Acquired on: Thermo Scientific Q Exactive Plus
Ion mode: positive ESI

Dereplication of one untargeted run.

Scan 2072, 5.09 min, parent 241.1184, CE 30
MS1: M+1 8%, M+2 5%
134.0964 : 100 C9H12N+
197.1283 : 66 C10H17N2O2+ (CO2 lost)
84.0810 : 41 C5H10N+
130.0860 : 15 C6H12NO2+
86.0965 : 8 C5H12N+
135.0993 : 5
198.1312 : 4
151.1217 : 4
83.0855 : 3
110.0713 : 3
117.9375 : 3
70.0655 : 3
Which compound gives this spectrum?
C11H17N2O4+; most likely C11H16N2O4 as [M+H]+. No structure assigned. Class: Carboxylic acids and derivatives. Estimated probability 0.91.
Chance of each structure for C11H16N2O4 [M+H]+: NC(CCCCn1cccc1C(=O)O)C(=O)O (in silico): 0.12; something else: 0.88

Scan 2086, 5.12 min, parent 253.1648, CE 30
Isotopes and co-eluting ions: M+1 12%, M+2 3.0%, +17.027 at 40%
89.0597 : 100 C4H9O2+
133.0859 : 29
98.9841 : 24
195.1227 : 18 C8H19O5+ (C3H6O lost)
136.0755 : 10
59.0497 : 10 C3H7O+
87.0441 : 8 C4H7O2+
177.1118 : 8 C8H17O4+ (C3H8O2 lost)
103.0389 : 6 C4H7O3+
208.0968 : 5
253.1630 : 4 precursor
151.0961 : 4
120.0805 : 3
Best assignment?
C11H25O6+; most likely C11H24O6 as [M+H]+. No structure assigned. Estimated probability 0.96.
Chance of each structure for C11H24O6 [M+H]+: CC(CO)OCCOCCOCCOCCO (in silico): 0.11; something else: 0.89

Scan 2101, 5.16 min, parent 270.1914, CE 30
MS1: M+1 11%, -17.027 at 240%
89.0598 : 100 C4H9O2+
130.0499 : 95
85.0286 : 52 C4H5O2+
253.1653 : 42 C11H25O6+ (NH3 lost)
177.1124 : 32 C8H17O4+ (C3H11NO2 lost)
133.0860 : 29
84.0448 : 22
141.1072 : 19
96.0857 : 17
129.0659 : 16
195.1227 : 15 C8H19O5+ (C3H9NO lost)
86.0967 : 12
147.0766 : 9
59.0499 : 8 C3H7O+
70.0657 : 7
60.0815 : 7
84.0811 : 7
252.1380 : 6
72.0813 : 5
83.0417 : 5
87.0442 : 4 C4H7O2+
103.0754 : 4 C5H11O2+
What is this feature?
Composition C11H28NO6+; not identified further. Estimated probability 0.97.

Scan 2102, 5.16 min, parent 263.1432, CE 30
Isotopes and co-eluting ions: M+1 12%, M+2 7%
104.0528 : 100 C4H10NS+
56.0501 : 36 C3H6N+
116.0706 : 28 C5H10NO2+
120.0808 : 28 C8H10N+
263.1412 : 17 precursor
61.0113 : 16 C2H5S+
86.0966 : 13 C5H12N+
70.0656 : 9 C4H8N+
215.1396 : 9 C10H19N2O3+ (CH4S lost)
132.1017 : 7 C6H14NO2+
74.0603 : 5 C3H8NO+
217.1373 : 5 C10H21N2OS+ (CH2O2 lost)
172.1154 : 5 C9H18NS+ (C2H5NO3 lost)
Annotation?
C11H23N2O3S+; most likely C11H22N2O3S as [M+H]+. No structure assigned. Estimated probability 0.97.
Chance of each structure for C11H22N2O3S [M+H]+: methionylisoleucine, CCC(C)C(NC(=O)C(N)CCSC)C(=O)O: 0.30; Met-Leu, CSCCC(N)C(=O)NC(CC(C)C)C(=O)O: 0.17; something else: 0.53

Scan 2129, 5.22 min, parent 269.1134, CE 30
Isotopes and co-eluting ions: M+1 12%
205.0974 : 100 C11H13N2O2+ (CH2O2 + H2O lost)
178.0862 : 74 C10H12NO2+ (C2H5NO3 lost)
134.0965 : 70 C9H12N+
89.0597 : 45 C4H9O2+
161.1073 : 35 C10H13N2+
269.1128 : 30 precursor
130.0499 : 29 C5H8NO3+
253.1638 : 26
223.1082 : 16 C11H15N2O3+ (CH2O2 lost)
197.1286 : 14 C10H17N2O2+ (C2O3 lost)
177.1124 : 12
133.0859 : 11
84.0810 : 11 C5H10N+
86.0967 : 9 C5H12N+
195.1228 : 9
84.0447 : 7 C4H6NO+
85.0286 : 7 C4H5O2+
130.0863 : 7 C6H12NO2+
225.1237 : 6 C11H17N2O3+ (CO2 lost)
206.1002 : 6
69.0704 : 6 C5H9+
179.0896 : 6
Which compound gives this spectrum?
C12H17N2O5+; most likely C12H16N2O5 as [M+H]+. No structure assigned. Estimated probability 0.94.
Chance of each structure for C12H16N2O5 [M+H]+: NC(CCCCn1c(C=O)ccc1C(=O)O)C(=O)O (in silico): 0.18; something else: 0.82

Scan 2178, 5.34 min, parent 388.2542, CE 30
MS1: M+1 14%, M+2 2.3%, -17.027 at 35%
89.0598 : 100 C4H9O2+ (*CCOCCO)
371.2279 : 65 C16H35O9+ (NH3 lost)
133.0858 : 52
177.1119 : 13 C8H17O4+ (*CCOCCOCCOCCO)
86.0966 : 9
327.2010 : 9 C14H31O8+ (*OCCOCCOCCOCCOCCOCCOCCO)
388.2544 : 8 precursor
87.0442 : 8 C4H7O2+
70.0657 : 8
372.2324 : 4
72.0814 : 3
Best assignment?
Best structure, with high confidence: Octaethylene glycol, OCCOCCOCCOCCOCCOCCOCCOCCO (C16H34O9, [M+NH4]+). Estimated probability 0.90.
Chance of each structure for C16H34O9 [M+NH4]+: Octaethylene glycol, OCCOCCOCCOCCOCCOCCOCCOCCO: 0.90; something else: 0.10

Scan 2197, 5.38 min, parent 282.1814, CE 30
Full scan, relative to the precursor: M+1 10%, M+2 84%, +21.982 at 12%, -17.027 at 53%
100.0757 : 100 C5H10NO+
282.1818 : 37 precursor
238.1920 : 23 C13H24N3O+ (CO2 lost)
89.0598 : 13
247.1337 : 9
122.0964 : 5 C8H12N+
72.0449 : 4 C3H6NO+
72.0813 : 4 C4H10N+
133.0865 : 4
221.1650 : 3
What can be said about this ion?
Composition C14H24N3O3+; not identified further. Estimated probability 0.98.

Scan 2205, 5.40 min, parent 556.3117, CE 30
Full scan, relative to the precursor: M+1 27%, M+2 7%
230.1137 : 100 C9H16N3O4+
70.0656 : 80 C4H8N+
213.1234 : 55 C10H17N2O3+
200.1393 : 42 C9H18N3O2+
228.1343 : 25 C10H18N3O3+
72.0813 : 22 C4H10N+
327.2026 : 18
86.0966 : 18 C5H12N+
116.0705 : 9 C5H10NO2+
213.0906 : 9 C14H13O2+
74.0606 : 8 C3H8NO+
141.1022 : 7 C7H13N2O+
183.1130 : 7 C9H15N2O2+
556.3115 : 6 precursor
133.0607 : 6 C4H9N2O3+
231.1166 : 6
155.1171 : 5 C8H15N2O+
209.0922 : 5 C10H13N2O3+
227.1026 : 5 C10H15N2O4+
329.1828 : 4 C14H25N4O5+
344.1812 : 4
Best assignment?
C24H42N7O8+; most likely C24H41N7O8 as [M+H]+. No structure assigned. Estimated probability 0.97.

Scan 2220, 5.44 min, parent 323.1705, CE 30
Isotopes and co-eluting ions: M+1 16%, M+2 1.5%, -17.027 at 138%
103.0389 : 100 C4H7O3+
89.0597 : 35 C4H9O2+
87.0441 : 26 C4H7O2+
147.0652 : 18 C6H11O4+
133.0858 : 17
191.0913 : 8 C8H15O5+
59.0498 : 6 C3H7O+
131.0701 : 6 C6H11O3+
103.0751 : 4
72.0812 : 3
86.0967 : 3
Identity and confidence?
Composition C14H27O8+; not identified further. Estimated probability 1.00.
Chance of each structure for C14H26O8 [M+H]+: 1,4,7,10,13,16,19-heptaoxacyclohenicosan-2-one, O=C1COCCOCCOCCOCCOCCOCCO1: 0.43; something else: 0.57

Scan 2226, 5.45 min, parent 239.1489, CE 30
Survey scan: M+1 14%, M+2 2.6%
89.0598 : 100 C4H9O2+
133.0859 : 35
239.1483 : 7 precursor
107.0699 : 5 C4H11O3+
177.1122 : 5 C8H17O4+ (C2H6O2 lost)
130.0862 : 3
What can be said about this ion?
Composition C10H23O6+; not identified further. Estimated probability 1.00.

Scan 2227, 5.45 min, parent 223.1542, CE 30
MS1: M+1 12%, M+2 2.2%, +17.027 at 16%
89.0597 : 100 C4H9O2+
59.0497 : 60 C3H7O+
165.0547 : 29
149.0233 : 21
93.0697 : 19 C7H9+
121.0648 : 14 C8H9O+
107.0703 : 13 C4H11O3+
73.0289 : 12 C3H5O2+
200.9727 : 10
147.1021 : 9 C7H15O3+ (C3H8O2 lost)
79.0546 : 8 C6H7+
155.9746 : 8
177.0739 : 7
58.0658 : 7
103.0754 : 7 C5H11O2+
177.9563 : 6
177.0541 : 6
131.0686 : 5
84.0810 : 5
60.0817 : 5
85.0653 : 4 C5H9O+
117.0907 : 4 C6H13O2+
Annotation?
C10H23O5+; most likely C10H22O5 as [M+H]+. No structure assigned. Estimated probability 0.96.
Chance of each structure for C10H22O5 [M+H]+: CC(O)COC(C)COCCOCCO (in silico): 0.13; 2-[2-[2-(2-hydroxyethoxy)ethoxy]propoxy]propan-1-ol, CC(CO)OCC(C)OCCOCCO: 0.04; Tetraglyme, COCCOCCOCCOCCOC: 0.04; something else: 0.79

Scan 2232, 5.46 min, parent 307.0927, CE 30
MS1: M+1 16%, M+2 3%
157.0762 : 100 C10H9N2+
158.0601 : 98 C10H8NO+
175.0866 : 86 C10H11N2O+
130.0651 : 77 C9H8N+
261.0872 : 67 C13H13N2O4+ (CH2O2 lost)
289.0824 : 28 C14H13N2O5+ (H2O lost)
307.0927 : 20 precursor
70.0657 : 14 C4H8N+
243.0768 : 14 C13H11N2O3+ (CH2O2 + H2O lost)
86.0967 : 13
189.0735 : 10
146.0598 : 10 C9H8NO+
203.0817 : 10 C11H11N2O2+
132.0443 : 8 C8H6NO+
201.0661 : 8 C11H9N2O2+
84.0810 : 7 C5H10N+
87.0441 : 7 C4H7O2+
262.0904 : 6
73.0287 : 5 C3H5O2+
206.1011 : 5
72.0809 : 5 C4H10N+
205.0959 : 5
What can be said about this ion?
C14H15N2O6+; most likely C14H14N2O6 as [M+H]+. No structure assigned. Estimated probability 0.97.

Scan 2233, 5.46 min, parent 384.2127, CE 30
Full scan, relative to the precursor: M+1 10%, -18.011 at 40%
384.2125 : 100 precursor
86.0965 : 33 C5H12N+
338.2082 : 29 C17H28N3O4+ (CH2O2 lost)
103.0391 : 22 C4H7O3+
110.0713 : 17 C5H8N3+
70.0658 : 17 C4H8N+
89.0599 : 17 C4H9O2+
84.0811 : 12 C5H10N+
133.0857 : 11
293.1865 : 11 C16H25N2O3+ (C2H5NO3 lost)
181.0491 : 10 C9H9O4+
72.0813 : 8 C4H10N+
129.1021 : 7 C6H13N2O+
87.0442 : 7 C4H7O2+
156.0771 : 6 C6H10N3O2+
84.0444 : 6 C4H6NO+
59.0499 : 6 C3H7O+
95.0605 : 5 C5H7N2+
126.0553 : 5 C6H8NO2+
309.2469 : 5
82.0655 : 5 C5H8N+
213.2692 : 4
Best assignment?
C18H30N3O6+ fits the precursor and fragments; [M+H]+ of C18H29N3O6. Structure not assigned.

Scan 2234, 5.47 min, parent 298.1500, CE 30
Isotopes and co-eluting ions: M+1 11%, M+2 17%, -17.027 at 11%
73.0289 : 100 C3H5O2+
263.1128 : 64 C11H19O7+ (H2O + NH3 lost)
103.0390 : 30 C4H7O3+
87.0444 : 13 C4H7O2+
86.0966 : 10
70.0657 : 9
89.0598 : 7 C4H9O2+
72.0813 : 5
235.1176 : 5 C10H19O6+ (CH5NO2 lost)
147.0651 : 5 C6H11O4+
84.0811 : 5
85.0289 : 3
117.0548 : 3
What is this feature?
C11H24NO8+; most likely C11H20O8 as [M+NH4]+. No structure assigned. Estimated probability 0.97.
Chance of each structure for C11H20O8 [M+NH4]+: O=COCCOCCOCCOCCOCC(=O)O (in silico): 0.19; something else: 0.81

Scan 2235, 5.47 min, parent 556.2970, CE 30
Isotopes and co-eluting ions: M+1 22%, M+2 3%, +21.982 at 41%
213.1234 : 100 C10H17N2O3+
70.0656 : 45 C4H8N+
72.0813 : 19 C4H10N+
74.0605 : 13 C3H8NO+
116.0706 : 12 C5H10NO2+
227.1023 : 9 C10H15N2O4+
209.0920 : 8 C10H13N2O3+
230.1131 : 8 C9H16N3O4+
344.1828 : 6 C15H26N3O6+
214.1265 : 4
326.1721 : 3
Identity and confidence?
C25H42N5O9+; most likely C25H41N5O9 as [M+H]+. No structure assigned. Estimated probability 0.99.
Chance of each structure for C25H41N5O9 [M+H]+: CC(=O)NC(C(=O)NC(C(=O)NC(C(=O)N1CCCC1C(=O)N1CCCC1C(=O)O)C(C)C)C(C)O)C(C)O (in silico): 0.20; something else: 0.80

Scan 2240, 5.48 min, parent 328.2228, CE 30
89.0597 : 100
133.0858 : 46
90.0630 : 36
134.0892 : 30
98.9841 : 15
116.0706 : 13 C5H10NO2+
178.1155 : 11
70.0656 : 8 C4H8N+
177.1120 : 8
72.0813 : 7 C4H10N+
86.0965 : 7 C5H12N+
120.0807 : 5 C8H10N+
185.1647 : 4
213.1597 : 4
215.1388 : 3
What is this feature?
C16H30N3O4+; most likely C16H29N3O4 as [M+H]+. No structure assigned. Estimated probability 0.97.

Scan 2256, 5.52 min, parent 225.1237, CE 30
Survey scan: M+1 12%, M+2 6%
136.1121 : 100 C9H14N+ (C2H3NO3 lost)
225.1234 : 36 precursor
86.0966 : 26 C5H12N+
153.1387 : 24 C9H17N2+ (C2O3 lost)
181.1336 : 20 C10H17N2O+ (CO2 lost)
80.0498 : 16 C5H6N+
134.0964 : 11 C9H12N+ (C2H5NO3 lost)
152.0343 : 9 C7H6NO3+ (C4H11N lost)
122.0237 : 9 C6H4NO2+
84.0809 : 8 C5H10N+
69.0704 : 8 C5H9+
189.1022 : 6 C11H13N2O+ (2 H2O lost)
162.0913 : 6 C10H12NO+ (CH5NO2 lost)
164.1073 : 4 C10H14NO+ (CH3NO2 lost)
183.0656 : 4
108.0445 : 3
163.1229 : 3
Best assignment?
C11H17N2O3+; most likely C11H16N2O3 as [M+H]+. No structure assigned. Estimated probability 0.95.
Chance of each structure for C11H16N2O3 [M+H]+: NCCCCCn1c(C=O)ccc1C(=O)O (in silico): 0.12; something else: 0.88

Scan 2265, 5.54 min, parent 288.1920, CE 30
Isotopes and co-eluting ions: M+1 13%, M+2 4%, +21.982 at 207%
86.0965 : 100 C5H12N+
143.1179 : 98 C7H15N2O+
72.0813 : 75 C4H10N+
129.1021 : 42 C6H13N2O+
171.1128 : 36 C8H15N2O2+
132.1018 : 22 C6H14NO2+
157.0975 : 20 C7H13N2O2+
158.0601 : 19 C10H8NO+
70.0657 : 19 C4H8N+
157.0759 : 16 C10H9N2+
118.0861 : 15 C5H12NO2+
189.1238 : 11 C8H17N2O3+ (C5H9NO lost)
175.0869 : 10 C10H11N2O+
157.1338 : 8 C8H17N2O+
130.0650 : 8 C9H8N+
261.0872 : 7
116.0712 : 6 C5H10NO2+
288.1913 : 5 precursor
87.0997 : 5
87.0554 : 4 C3H7N2O+
119.0897 : 4
213.1221 : 4
What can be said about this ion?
C13H26N3O4+; most likely C13H25N3O4 as [M+H]+. No structure assigned. Estimated probability 0.96.
Chance of each structure for C13H25N3O4 [M+H]+: Gly-Ile-Val, CCC(C)C(NC(=O)CN)C(=O)NC(C(=O)O)C(C)C: 0.23; Gly-Leu-Val, CC(C)CC(NC(=O)CN)C(=O)NC(C(=O)O)C(C)C: 0.07; something else: 0.70

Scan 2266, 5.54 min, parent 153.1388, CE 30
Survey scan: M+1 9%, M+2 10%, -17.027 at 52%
136.1121 : 100 C9H14N+ (NH3 lost)
86.0965 : 53 C5H12N+ (C4H5N lost)
80.0498 : 47 C5H6N+ (C4H11N lost)
130.9819 : 20
84.0809 : 14 C5H10N+ (C4H7N lost)
111.0441 : 12
153.1385 : 11 precursor
97.0647 : 11
109.1015 : 9 C8H13+ (CH4N2 lost)
69.0704 : 7 C5H9+ (C4H8N2 lost)
93.0698 : 6 C7H9+ (C2H8N2 lost)
69.0340 : 6
135.1168 : 6
91.0544 : 6
67.0547 : 5 C5H7+ (C4H10N2 lost)
107.0859 : 5 C8H11+ (CH6N2 lost)
Annotation?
Composition C9H17N2+; not identified further. Possibly formed in the source. Estimated probability 1.00.

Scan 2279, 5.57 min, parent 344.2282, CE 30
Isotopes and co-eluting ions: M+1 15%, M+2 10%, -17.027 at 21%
89.0597 : 100 C4H9O2+ (*CCOCCO)
327.2013 : 80 C14H31O8+ (NH3 lost)
133.0858 : 54
186.1236 : 26
72.0812 : 20
214.1185 : 18
177.1118 : 15 C8H17O4+ (*CCOCCOCCOCCO)
87.0441 : 10 C4H7O2+
86.0966 : 10
141.1019 : 7
169.0969 : 5
127.0864 : 5
200.1390 : 4
328.2066 : 4
228.1347 : 4
239.1487 : 3
221.1384 : 3
116.0701 : 3
Which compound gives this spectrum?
Best structure, with high confidence: heptaethylene glycol, OCCOCCOCCOCCOCCOCCOCCO (C14H30O8, [M+NH4]+). Class: Organooxygen compounds. Estimated probability 0.92.
Chance of each structure for C14H30O8 [M+NH4]+: heptaethylene glycol, OCCOCCOCCOCCOCCOCCOCCO: 0.92; something else: 0.08

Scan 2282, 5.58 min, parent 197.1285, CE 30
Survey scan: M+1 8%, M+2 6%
136.1120 : 100 C9H14N+ (CH3NO2 lost)
86.0965 : 36 C5H12N+
153.1386 : 32 C9H17N2+ (CO2 lost)
80.0498 : 18 C5H6N+
84.0809 : 8 C5H10N+
137.1153 : 4
95.0857 : 3
Annotation?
Best ion formula, uncertain: C10H17N2O2+. Estimated probability 0.71.

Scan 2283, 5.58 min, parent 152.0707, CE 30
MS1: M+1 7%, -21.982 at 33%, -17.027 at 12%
110.0600 : 100 C6H8NO+ (C2H2O lost)
136.1120 : 26
86.0965 : 15
80.0499 : 11 C5H6N+ (C3H4O2 lost)
152.0703 : 8 precursor
111.0633 : 3
111.0443 : 3
What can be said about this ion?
C8H10NO2+; most likely C8H9NO2 as [M+H]+. No structure assigned. Estimated probability 0.93.
Chance of each structure for C8H9NO2 [M+H]+: 3-Acetamidophenol, CC(=O)Nc1cccc(O)c1: 0.30; Acetaminophen, CC(=O)Nc1ccc(O)cc1: 0.17; something else: 0.53

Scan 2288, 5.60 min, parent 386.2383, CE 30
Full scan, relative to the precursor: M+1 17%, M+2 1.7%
341.1808 : 100 C14H29O9+ (C2H7N lost)
386.2385 : 66 precursor
103.0390 : 58 C4H7O3+
89.0598 : 33 C4H9O2+
133.0858 : 29
87.0442 : 28 C4H7O2+
235.1178 : 10
177.1124 : 9 C8H17O4+
147.0652 : 8 C6H11O4+
342.1834 : 7
131.0703 : 6 C6H11O3+
86.0965 : 6
323.1691 : 5 C14H27O8+ (C2H9NO lost)
191.0914 : 5 C8H15O5+
175.0969 : 5 C8H15O4+
207.1233 : 5 C9H19O5+
313.1861 : 4 C13H29O8+ (C3H7NO lost)
295.1753 : 4 C13H27O7+ (C3H9NO2 lost)
70.0656 : 4
72.0812 : 3
Best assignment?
C16H36NO9+; most likely C16H32O9 as [M+NH4]+. No structure assigned. Estimated probability 0.96.
Chance of each structure for C16H32O9 [M+NH4]+: CCOC(=O)COCCOCCOCCOCCOCCOCCO: 0.14; something else: 0.86

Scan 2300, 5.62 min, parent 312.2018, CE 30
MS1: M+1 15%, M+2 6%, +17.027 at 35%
101.0596 : 100 C5H9O2+
70.0657 : 12
89.0598 : 10 C4H9O2+
267.1428 : 10
145.0860 : 10 C7H13O3+
312.2009 : 10 precursor
86.0966 : 9
117.0547 : 7 C5H9O3+
133.0861 : 6
73.0289 : 6 C3H5O2+
84.0812 : 6
87.0446 : 4 C4H7O2+
277.1636 : 4
74.0242 : 4
299.0243 : 4
276.0884 : 4
189.8035 : 3
What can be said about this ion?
C13H30NO7+; most likely C13H26O7 as [M+NH4]+. No structure assigned. Estimated probability 0.91.
Chance of each structure for C13H26O7 [M+NH4]+: CCOC(=O)CCOCCOCCOCCOCCO: 0.15; CCC(=O)OCCOCCOCCOCCOCCO (in silico): 0.13; something else: 0.72

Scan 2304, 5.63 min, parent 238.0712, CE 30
106.0650 : 100 C7H8N+
121.0648 : 94 C8H9O+
192.0651 : 79 C10H10NO3+ (CH2O2 lost)
136.0755 : 40 C8H10NO+
135.0439 : 31 C8H7O2+
89.0597 : 30
182.0808 : 18 C9H12NO3+ (C2O2 lost)
220.0970 : 18
165.0548 : 11 C9H9O3+ (C2H3NO2 lost)
133.0861 : 11
105.0338 : 10 C7H5O+
132.0446 : 8 C8H6NO+
152.0706 : 7 C8H10NO2+ (C3H2O3 lost)
107.0490 : 6 C7H7O+
73.0289 : 6 C3H5O2+
130.0857 : 5
79.0544 : 5 C6H7+
192.1022 : 5
86.0970 : 4
107.0697 : 4
84.0812 : 4
193.0690 : 4
Annotation?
C11H12NO5+; most likely C11H11NO5 as [M+H]+. No structure assigned. Estimated probability 0.99.
Chance of each structure for C11H11NO5 [M+H]+: 3-[[carboxy(phenyl)methyl]amino]-3-oxopropanoic acid, O=C(O)CC(=O)NC(C(=O)O)c1ccccc1: 0.15; O=C(CO)C(=O)NC(C(=O)O)c1ccccc1 (in silico): 0.03; something else: 0.82
